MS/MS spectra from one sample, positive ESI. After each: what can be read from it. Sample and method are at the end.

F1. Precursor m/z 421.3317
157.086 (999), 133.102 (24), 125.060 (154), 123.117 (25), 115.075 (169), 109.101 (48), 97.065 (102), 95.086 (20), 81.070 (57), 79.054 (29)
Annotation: Composition C26H45O4+; not identified further. RT 11.7 min.
Assigned peaks: 81.070 = C6H9+; 97.065 = C6H9O+; 109.101 = C8H13+; 115.075 = C6H11O2+; 125.060 = C7H9O2+; 157.086 = C8H13O3+

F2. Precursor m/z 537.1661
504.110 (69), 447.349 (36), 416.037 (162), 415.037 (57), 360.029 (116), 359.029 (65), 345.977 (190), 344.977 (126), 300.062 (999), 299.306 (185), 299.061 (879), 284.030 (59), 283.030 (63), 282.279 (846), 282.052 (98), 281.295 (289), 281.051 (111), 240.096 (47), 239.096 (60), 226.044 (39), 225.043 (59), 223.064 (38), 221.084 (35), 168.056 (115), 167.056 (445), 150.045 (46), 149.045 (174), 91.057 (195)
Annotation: No annotation. RT 11.7 min.

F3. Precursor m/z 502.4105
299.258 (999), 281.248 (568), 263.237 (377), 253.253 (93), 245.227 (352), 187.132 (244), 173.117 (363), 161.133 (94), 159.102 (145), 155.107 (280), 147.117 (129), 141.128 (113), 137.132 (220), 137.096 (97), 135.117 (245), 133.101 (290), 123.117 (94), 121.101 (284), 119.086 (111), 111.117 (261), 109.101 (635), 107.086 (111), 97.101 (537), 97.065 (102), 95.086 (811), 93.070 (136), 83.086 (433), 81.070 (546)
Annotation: Composition C28H56NO6+; not identified further. RT 11.7 min.
Assigned peaks: 81.070 = C6H9+; 83.086 = C6H11+; 93.070 = C7H9+; 95.086 = C7H11+; 97.065 = C6H9O+; 97.101 = C7H13+; 107.086 = C8H11+; 109.101 = C8H13+; 111.117 = C8H15+; 119.086 = C9H11+; 121.101 = C9H13+; 123.117 = C9H15+; 133.101 = C10H13+; 135.117 = C10H15+; 137.096 = C9H13O+; 137.132 = C10H17+; 141.128 = C9H17O+; 147.117 = C11H15+; 155.107 = C9H15O2+; 159.102 = C8H15O3+; 161.133 = C12H17+; 173.117 = C9H17O3+; 187.132 = C10H19O3+; 245.227 = C18H29+; 253.253 = C17H33O+; 263.237 = C18H31O+; 281.248 = C18H33O2+; 299.258 = C18H35O3+

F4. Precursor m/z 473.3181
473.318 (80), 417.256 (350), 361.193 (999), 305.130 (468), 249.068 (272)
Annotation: Likely formula C29H45O3P ([M+H]+, ion C29H46O3P+). RT 11.8 min.
Assigned peaks: 249.068 = C13H14O3P+; 305.130 = C17H22O3P+ (C12H24 lost); 361.193 = C21H30O3P+ (C8H16 lost); 417.256 = C25H38O3P+ (C4H8 lost); 473.318 = precursor
Chance of each structure for C29H45O3P [M+H]+: CC(C)(C)c1ccc(OP(C)(=O)Oc2ccc(C(C)(C)C)cc2C(C)(C)C)c(C(C)(C)C)c1 0.25; bis(2,4-ditert-butylphenyl) methyl phosphite, COP(Oc1ccc(C(C)(C)C)cc1C(C)(C)C)Oc1ccc(C(C)(C)C)cc1C(C)(C)C 0.14; Cc1cc(C(C)(C)C)c(OP(O)Oc2ccc(C(C)(C)C)cc2C(C)(C)C)c(C(C)(C)C)c1 0.11; none of these 0.50

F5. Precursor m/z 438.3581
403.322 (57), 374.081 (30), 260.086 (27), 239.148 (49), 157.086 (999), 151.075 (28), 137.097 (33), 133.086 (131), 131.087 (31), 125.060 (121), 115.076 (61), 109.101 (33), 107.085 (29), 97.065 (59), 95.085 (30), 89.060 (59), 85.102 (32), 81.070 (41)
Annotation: Composition C26H48NO4+; not identified further. RT 11.7 min.
Assigned peaks: 81.070 = C6H9+; 97.065 = C6H9O+; 115.076 = C6H11O2+; 125.060 = C7H9O2+; 157.086 = C8H13O3+; 403.322 = C26H43O3+ (H2O + NH3 lost)

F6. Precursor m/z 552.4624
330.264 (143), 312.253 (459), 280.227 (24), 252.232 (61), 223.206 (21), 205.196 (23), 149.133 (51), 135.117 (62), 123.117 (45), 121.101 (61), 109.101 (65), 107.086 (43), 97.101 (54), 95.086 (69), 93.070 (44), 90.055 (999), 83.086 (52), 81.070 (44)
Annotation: Composition C33H62NO5+; not identified further. RT 11.7 min.
Assigned peaks: 81.070 = C6H9+; 83.086 = C6H11+; 90.055 = C3H8NO2+; 93.070 = C7H9+; 95.086 = C7H11+; 97.101 = C7H13+; 107.086 = C8H11+; 109.101 = C8H13+; 121.101 = C9H13+; 123.117 = C9H15+; 135.117 = C10H15+; 149.133 = C11H17+; 252.232 = C16H30NO+; 312.253 = C18H34NO3+; 330.264 = C18H36NO4+

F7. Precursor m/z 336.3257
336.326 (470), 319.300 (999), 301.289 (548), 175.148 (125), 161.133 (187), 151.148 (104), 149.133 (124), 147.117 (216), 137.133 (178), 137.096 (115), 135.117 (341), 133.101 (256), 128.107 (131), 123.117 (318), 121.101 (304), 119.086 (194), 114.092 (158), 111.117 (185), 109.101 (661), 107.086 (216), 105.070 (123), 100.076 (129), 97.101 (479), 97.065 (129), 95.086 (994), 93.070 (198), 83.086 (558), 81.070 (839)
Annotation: Composition C22H42NO+; not identified further. RT 12.0 min.
Assigned peaks: 81.070 = C6H9+; 83.086 = C6H11+; 93.070 = C7H9+; 95.086 = C7H11+; 97.065 = C6H9O+; 97.101 = C7H13+; 100.076 = C5H10NO+; 105.070 = C8H9+; 107.086 = C8H11+; 109.101 = C8H13+; 111.117 = C8H15+; 114.092 = C6H12NO+; 119.086 = C9H11+; 121.101 = C9H13+; 123.117 = C9H15+; 128.107 = C7H14NO+; 133.101 = C10H13+; 135.117 = C10H15+; 137.096 = C9H13O+ (C13H29N lost); 137.133 = C10H17+ (C12H25NO lost); 147.117 = C11H15+ (C11H27NO lost); 149.133 = C11H17+ (C11H25NO lost); 151.148 = C11H19+ (C11H23NO lost); 161.133 = C12H17+ (C10H25NO lost); 175.148 = C13H19+ (C9H23NO lost); 301.289 = C22H37+ (H2O + NH3 lost); 319.300 = C22H39O+ (NH3 lost); 336.326 = precursor

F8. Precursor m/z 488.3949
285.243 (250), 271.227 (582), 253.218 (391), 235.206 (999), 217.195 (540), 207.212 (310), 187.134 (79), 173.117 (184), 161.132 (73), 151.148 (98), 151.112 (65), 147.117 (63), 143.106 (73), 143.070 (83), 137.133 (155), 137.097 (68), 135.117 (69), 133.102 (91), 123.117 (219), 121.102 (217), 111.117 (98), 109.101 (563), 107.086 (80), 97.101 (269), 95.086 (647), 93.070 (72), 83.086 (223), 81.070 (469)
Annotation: Likely formula C27H50O6 ([M+NH4]+, ion C27H54NO6+). RT 11.9 min.
Assigned peaks: 81.070 = C6H9+; 83.086 = C6H11+; 93.070 = C7H9+; 95.086 = C7H11+; 97.101 = C7H13+; 107.086 = C8H11+; 109.101 = C8H13+; 111.117 = C8H15+; 121.102 = C9H13+; 123.117 = C9H15+; 133.102 = C10H13+; 135.117 = C10H15+; 137.097 = C9H13O+; 137.133 = C10H17+; 143.070 = C7H11O3+; 143.106 = C8H15O2+; 147.117 = C11H15+; 151.112 = C10H15O+; 151.148 = C11H19+; 161.132 = C12H17+; 173.117 = C9H17O3+; 187.134 = C10H19O3+; 217.195 = C16H25+; 235.206 = C16H27O+; 271.227 = C16H31O3+; 285.243 = C17H33O3+

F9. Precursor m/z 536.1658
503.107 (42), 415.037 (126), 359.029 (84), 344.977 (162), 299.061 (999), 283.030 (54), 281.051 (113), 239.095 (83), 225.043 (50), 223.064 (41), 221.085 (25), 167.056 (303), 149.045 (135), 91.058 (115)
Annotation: No annotation. RT 11.7 min.

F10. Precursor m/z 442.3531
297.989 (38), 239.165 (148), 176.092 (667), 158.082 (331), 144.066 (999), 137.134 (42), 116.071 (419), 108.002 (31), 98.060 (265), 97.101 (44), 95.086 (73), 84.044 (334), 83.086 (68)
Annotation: Composition C25H48NO5+; not identified further. RT 11.7 min.
Assigned peaks: 83.086 = C6H11+; 84.044 = C4H6NO+; 95.086 = C7H11+; 97.101 = C7H13+; 98.060 = C5H8NO+; 116.071 = C5H10NO2+; 137.134 = C10H17+; 144.066 = C6H10NO3+; 158.082 = C7H12NO3+; 176.092 = C7H14NO4+; 239.165 = C14H23O3+

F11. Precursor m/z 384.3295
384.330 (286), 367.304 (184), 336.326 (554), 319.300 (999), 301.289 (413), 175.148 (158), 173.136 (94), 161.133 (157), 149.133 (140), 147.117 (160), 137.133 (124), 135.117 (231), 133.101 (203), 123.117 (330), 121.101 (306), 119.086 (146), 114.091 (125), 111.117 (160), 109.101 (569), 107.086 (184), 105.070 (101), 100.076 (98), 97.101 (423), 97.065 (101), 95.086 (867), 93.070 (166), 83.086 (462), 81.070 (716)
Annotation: Likely formula C23H45NOS ([M+H]+, ion C23H46NOS+). RT 11.9 min.
Assigned peaks: 81.070 = C6H9+; 83.086 = C6H11+; 93.070 = C7H9+; 95.086 = C7H11+; 97.065 = C6H9O+; 97.101 = C7H13+; 100.076 = C5H10NO+; 105.070 = C8H9+; 107.086 = C8H11+; 109.101 = C8H13+; 111.117 = C8H15+; 114.091 = C6H12NO+; 119.086 = C9H11+; 121.101 = C9H13+; 123.117 = C9H15+; 133.101 = C10H13+; 135.117 = C10H15+; 137.133 = C10H17+; 147.117 = C11H15+; 149.133 = C11H17+; 161.133 = C12H17+; 173.136 = C10H21S+; 175.148 = C13H19+; 301.289 = C22H37+ (CH9NOS lost); 319.300 = C22H39O+ (CH7NS lost); 336.326 = C22H42NO+ (CH4S lost); 367.304 = C23H43OS+ (NH3 lost); 384.330 = precursor

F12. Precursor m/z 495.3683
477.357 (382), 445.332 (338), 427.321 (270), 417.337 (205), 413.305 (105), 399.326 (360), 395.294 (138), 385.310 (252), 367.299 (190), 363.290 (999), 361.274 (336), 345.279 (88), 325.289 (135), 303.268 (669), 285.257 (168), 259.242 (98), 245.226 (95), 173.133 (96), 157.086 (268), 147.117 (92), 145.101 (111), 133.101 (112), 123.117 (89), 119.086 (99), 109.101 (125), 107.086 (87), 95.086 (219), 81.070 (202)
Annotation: Composition C29H51O6+; not identified further. RT 11.8 min.
Assigned peaks: 81.070 = C6H9+; 95.086 = C7H11+; 107.086 = C8H11+; 109.101 = C8H13+; 119.086 = C9H11+; 123.117 = C9H15+; 133.101 = C10H13+; 145.101 = C11H13+; 147.117 = C11H15+; 157.086 = C8H13O3+; 173.133 = C13H17+; 245.226 = C18H29+; 259.242 = C19H31+; 285.257 = C21H33+; 303.268 = C21H35O+ (C8H16O5 lost); 345.279 = C23H37O2+ (C6H14O4 lost); 361.274 = C23H37O3+ (C6H14O3 lost); 363.290 = C23H39O3+ (C6H12O3 lost); 367.299 = C26H39O+ (C3H12O5 lost); 385.310 = C26H41O2+ (C3H10O4 lost); 395.294 = C27H39O2+ (C2H12O4 lost); 399.326 = C27H43O2+ (C2H8O4 lost); 413.305 = C27H41O3+ (C2H10O3 lost); 417.337 = C27H45O3+ (C2H6O3 lost); 427.321 = C28H43O3+ (CH8O3 lost); 445.332 = C28H45O4+ (CH6O2 lost); 477.357 = C29H49O5+ (H2O lost)

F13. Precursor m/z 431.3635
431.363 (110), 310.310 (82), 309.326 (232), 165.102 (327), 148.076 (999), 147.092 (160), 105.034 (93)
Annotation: Likely formula C27H46N2O2 ([M+H]+, ion C27H47N2O2+). RT 11.9 min.
Assigned peaks: 105.034 = C7H5O+; 147.092 = C9H11N2+; 148.076 = C9H10NO+; 165.102 = C9H13N2O+; 431.363 = precursor

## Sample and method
Source given for the study: environmental samples
MS platform: Q-Exactive
Preparation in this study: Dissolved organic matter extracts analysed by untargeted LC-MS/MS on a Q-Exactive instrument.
Method: Q-Exactive LC-MS/MS
Material: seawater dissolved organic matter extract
Title: DOM Scripps Pier - 02162016
Keywords: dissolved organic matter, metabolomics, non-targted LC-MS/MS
